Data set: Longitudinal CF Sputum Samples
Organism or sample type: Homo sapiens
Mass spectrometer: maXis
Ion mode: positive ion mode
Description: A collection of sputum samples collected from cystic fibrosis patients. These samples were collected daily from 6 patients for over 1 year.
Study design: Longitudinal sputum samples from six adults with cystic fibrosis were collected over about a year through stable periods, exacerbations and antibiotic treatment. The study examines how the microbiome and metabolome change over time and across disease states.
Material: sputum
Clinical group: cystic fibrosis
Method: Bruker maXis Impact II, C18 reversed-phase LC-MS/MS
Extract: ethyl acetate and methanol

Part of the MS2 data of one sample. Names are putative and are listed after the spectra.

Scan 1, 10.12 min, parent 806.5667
++++ (>50%): 184.074
+++ (20-50%): 806.565 [C46H81NO8P+ (precursor)], 146.981
++ (5-20%): 623.497, 747.497 [C43H72O8P+ (C3H9N lost)], 185.076, 601.518 [C39H69O4+], 624.506, 748.490 [C42H71NO8P+ (C4H10 lost)]
+ (<5%): 749.502, 625.507, 264.279, 804.539, 602.524, 184.137, 745.464, 804.580, 265.269, 361.277
Scan 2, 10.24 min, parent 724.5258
++++ (>50%): 361.272 [C23H37O3+], 184.073
+++ (20-50%): 542.493 [C36H64NO2+ (C5H11O5P lost)], 362.275, 364.260, 666.485 [C38H69NO6P+ (C3H6O lost)]
++ (5-20%): 279.267 [C19H35O+], 266.284 [C18H36N+], 543.490, 119.086 [C9H11+], 203.180 [C15H23+], 185.077, 269.229, 583.505 [C39H67O3+ (C2H8NO4P lost)], 337.272 [C21H37O3+], 133.100 [C10H13+], 121.101 [C9H13+], 667.486, 147.115 [C11H15+], 365.259, 157.103, 146.982
Scan 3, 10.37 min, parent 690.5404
++++ (>50%): 184.073
+++ (20-50%): 653.314
++ (5-20%): 687.473, 475.450 [C32H59O2+], 71.086 [C5H11+], 687.530, 395.194, 205.091, 347.255 [C22H35O3+], 450.326, 313.272 [C19H37O3+], 165.024, 319.189 [C19H27O4+], 185.076, 99.041, 311.169, 253.981, 632.523, 125.131 [C9H17+], 433.061, 656.464, 378.073
Scan 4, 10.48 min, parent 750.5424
++++ (>50%): 184.074
+++ (20-50%): 361.273 [C23H37O3+]
++ (5-20%): 387.288 [C25H39O3+], 185.077, 362.277, 390.276, 388.295 [C21H43NO3P+], 609.527 [C41H69O3+ (C2H8NO4P lost)], 747.610, 203.179 [C15H23+], 119.085 [C9H11+]
+ (<5%): 747.510, 704.457, 748.510, 363.288, 611.550, 95.086, 306.284, 364.263, 746.595, 147.117, 389.296
Scan 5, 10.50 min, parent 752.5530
++++ (>50%): 361.273 [C23H37O3+], 184.073, 387.290 [C25H39O3+]
+++ (20-50%): 362.279
++ (5-20%): 363.286 [C23H39O3+], 388.293, 390.279 [C27H36NO+], 185.076, 203.183, 611.540 [C41H71O3+ (C2H8NO4P lost)], 391.280 [C24H39O4+], 613.545, 707.501 [C41H72O7P+ (C2H7N lost)], 438.297 [C21H45NO6P+], 750.552, 609.530, 610.524, 105.070 [C8H9+], 305.280, 752.553 [C43H79NO7P+ (precursor)], 107.085 [C8H11+], 269.228 [C20H29+]
Scan 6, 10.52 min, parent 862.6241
++++ (>50%): 264.268 [C18H34N+], 520.509 [C34H66NO2+]
+++ (20-50%): 521.512
++ (5-20%): 502.497 [C34H64NO+], 265.271, 844.614 [C46H86NO12+ (H2O lost)], 282.279 [C18H36NO+], 252.268 [C17H34N+], 503.499, 845.613, 522.515, 490.498 [C33H64NO+]
+ (<5%): 266.273, 283.279, 504.513 [C34H66NO+], 256.260 [C16H34NO+], 682.561 [C40H76NO7+ (C6H12O6 lost)]
Scan 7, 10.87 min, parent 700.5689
++++ (>50%): 264.268 [C18H34N+], 184.073
++ (5-20%): 265.270, 282.280 [C18H36NO+], 520.509 [C34H66NO2+ (C6H12O6 lost)], 502.500 [C34H64NO+ (C6H14O7 lost)], 339.288 [C21H39O3+], 682.560 [C40H76NO7+ (H2O lost)], 521.511 [C38H65+ (C2H13NO8 lost)], 252.271, 337.272 [C21H37O3+]
+ (<5%): 279.273, 683.570, 503.501, 490.502
Scan 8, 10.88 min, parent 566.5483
++++ (>50%): 264.269 [C18H34N+]
+++ (20-50%): 282.278 [C18H36NO+]
++ (5-20%): 265.271, 283.285, 252.268 [C17H34N+]
+ (<5%): 236.238 [C16H30N+], 284.289, 237.113, 253.273, 224.234, 97.063, 254.249, 311.310, 310.311, 526.495, 247.237
Scan 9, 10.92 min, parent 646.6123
++++ (>50%): 264.269 [C18H34N+]
+++ (20-50%): 262.252 [C18H32N+], 282.280 [C18H36NO+]
++ (5-20%): 265.272, 280.260 [C18H34NO+], 628.600 [C42H78NO2+ (H2O lost)], 266.279, 629.609, 263.257, 283.286
+ (<5%): 252.266 [C17H34N+], 253.269, 644.557, 133.096, 434.347, 419.318, 644.355, 236.237, 321.203, 155.068, 129.131, 184.067
Scan 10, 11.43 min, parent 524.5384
++++ (>50%): 268.299 [C18H38N+]
+++ (20-50%): 256.263 [C16H34NO+]
++ (5-20%): 506.534, 269.300, 507.407, 102.110, 97.099, 285.292, 133.978, 239.092, 99.044 [C5H7O2+], 522.587, 508.420, 179.066, 175.031, 123.041, 419.198, 504.336, 259.123, 166.098, 271.125, 417.020
Scan 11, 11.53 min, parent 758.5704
++++ (>50%): 184.072
+++ (20-50%): 185.076
++ (5-20%): 714.391, 713.388, 184.110 [C6H19NO3P+], 756.567, 125.009, 305.173 [C18H25O4+], 553.517 [C35H69O4+], 228.022, 123.115, 735.561, 263.232, 323.730, 133.101 [C10H13+]
+ (<5%): 179.062, 403.123, 220.015 [C10H7NO3P+], 515.465 [C31H63O5+], 551.506 [C35H67O4+], 338.275, 402.292
Scan 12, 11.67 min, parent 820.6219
++++ (>50%): 184.072
++ (5-20%): 185.080 [C9H13O4+], 818.626, 820.614 [C48H87NO7P+ (precursor)], 87.101
+ (<5%): 818.670, 186.084, 489.245, 552.412, 794.629, 817.577, 163.151, 635.536, 195.138, 550.417, 467.177, 124.998, 184.103, 818.735, 677.570, 774.498
Scan 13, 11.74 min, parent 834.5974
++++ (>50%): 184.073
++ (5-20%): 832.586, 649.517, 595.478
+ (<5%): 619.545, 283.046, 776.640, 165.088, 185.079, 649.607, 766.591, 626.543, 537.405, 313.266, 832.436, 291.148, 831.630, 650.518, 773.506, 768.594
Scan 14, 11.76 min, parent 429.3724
++++ (>50%): 165.091 [C10H13O2+]
+++ (20-50%): 121.062
++ (5-20%): 205.125, 177.092 [C11H13O2+], 163.117, 203.105 [C13H15O2+], 166.093, 206.124, 137.093, 429.378, 159.126, 178.099, 191.108 [C12H15O2+], 104.058, 139.089, 190.105, 184.073, 139.067, 427.253, 161.094, 301.129, 206.158
Scan 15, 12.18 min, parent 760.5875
++++ (>50%): 184.074
++ (5-20%): 705.473, 758.564
+ (<5%): 697.477, 293.174 [C17H25O4+], 760.588 [C42H83NO8P+ (precursor)], 299.063, 573.488, 117.091, 699.487, 185.994, 756.524, 135.001, 758.321, 120.967, 464.294, 695.563, 185.082, 314.274, 129.068, 580.563, 181.074
Scan 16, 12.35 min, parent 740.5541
++++ (>50%): 184.073
++ (5-20%): 146.981 [C2H5NaO4P+], 681.478 [C37H71NaO7P+ (C3H9N lost)], 683.489, 682.488
+ (<5%): 537.518, 559.477, 219.210, 427.218 [C20H37NaO6P+], 605.477, 164.994, 560.479, 684.497, 480.358, 189.169, 453.345, 131.083, 341.155, 185.080, 738.646, 369.267, 681.396
Scan 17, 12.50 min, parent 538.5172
++++ (>50%): 264.267 [C18H34N+]
++ (5-20%): 265.271, 282.278 [C18H36NO+], 252.269 [C17H34N+]
+ (<5%): 253.273, 256.261
Scan 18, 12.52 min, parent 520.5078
++++ (>50%): 264.267 [C18H34N+]
+++ (20-50%): 252.268 [C17H34N+]
++ (5-20%): 282.276 [C18H36NO+], 265.269, 256.263 [C16H34NO+]
+ (<5%): 95.085, 253.276, 403.318, 153.050, 253.109, 281.294, 430.250, 518.233, 193.076, 97.067, 291.156, 291.176, 447.247, 504.343, 211.204, 505.443, 425.220
Scan 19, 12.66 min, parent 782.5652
++++ (>50%): 184.074
+++ (20-50%): 599.500, 782.567 [C42H82NNaO8P+ (precursor)]
++ (5-20%): 146.981 [C2H5NaO4P+], 723.489 [C39H73NaO8P+ (C3H9N lost)], 597.492, 601.508, 724.495, 721.475, 725.499, 164.994, 185.076, 600.505, 415.280, 778.540
+ (<5%): 577.524, 722.483, 239.239, 86.093, 264.277, 545.453, 315.185
Scan 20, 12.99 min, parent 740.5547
++++ (>50%): 184.073
++ (5-20%): 146.983, 683.491 [C37H73NaO7P+ (C3H7N lost)], 535.505
+ (<5%): 740.556 [C40H80NNaO7P+ (precursor)], 684.505, 427.217, 101.064, 681.481, 95.086, 104.109, 323.156, 111.120, 560.474, 149.124, 186.072, 487.289, 505.416, 697.508, 669.566, 109.101, 645.553

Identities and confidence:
1 (806.5667): Likely formula C46H80NO8P ([M+H]+, ion C46H81NO8P+). Confidence 0.92.
2 (724.5258): The ion is C41H75NO7P+.
3 (690.5404): Level 3: PC O-30:1 | C38H76NO7P | [M+H]+. Sum composition; the individual chains are not resolved.
4 (750.5424): The ion is C43H77NO7P+. Confidence 0.96.
5 (752.5530): The ion is C43H79NO7P+. Class: Glycerophospholipids. Confidence 0.93.
6 (862.6241): Lipid Hex2Cer 18:1;O2/16:0 (C46H87NO13, [M+H]+), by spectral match.
7 (700.5689): Fragments are those of a hexosylceramide. Mass fits HexCer 18:1;O2/16:0, C40H77NO8, as [M+H]+.
8 (566.5483): Head-group and chain ions give ceramide: Cer 18:1;O2/18:0, C36H71NO3, [M+H]+.
9 (646.6123): ceramide; Cer 42:3;O2; C42H79NO3; [M+H]+.
10 (524.5384): The ion is C34H70NO2+. Confidence 0.92.
11 (758.5704): PC 34:2, C42H80NO8P, [M+H]+; phosphatidylcholine by its class-specific fragments. Sum composition; the individual chains are not resolved.
12 (820.6219): Level 3: PC O-40:6 | C48H86NO7P | [M+H]+.
13 (834.5974): PC 40:6, C48H84NO8P, [M+H]+; phosphatidylcholine by its class-specific fragments.
14 (429.3724): The ion is C29H49O2+. Confidence 0.95.
15 (760.5875): Fragments are those of a phosphatidylcholine. Mass fits PC 34:1, C42H82NO8P, as [M+H]+.
16 (740.5541): The ion is C40H80NNaO7P+.
17 (538.5172): Head-group and chain ions give ceramide: Cer 18:1;O2/16:0, C34H67NO3, [M+H]+.
18 (520.5078): Cer 18:1;O2/16:0, C34H67NO3, [M+H-H2O]+; ceramide by its class-specific fragments. Double-bond positions are not determined.
19 (782.5652): The ion is C42H82NNaO8P+. Class: Glycerophospholipids.
20 (740.5547): The ion is C40H80NNaO7P+. Class: Glycerophospholipids.
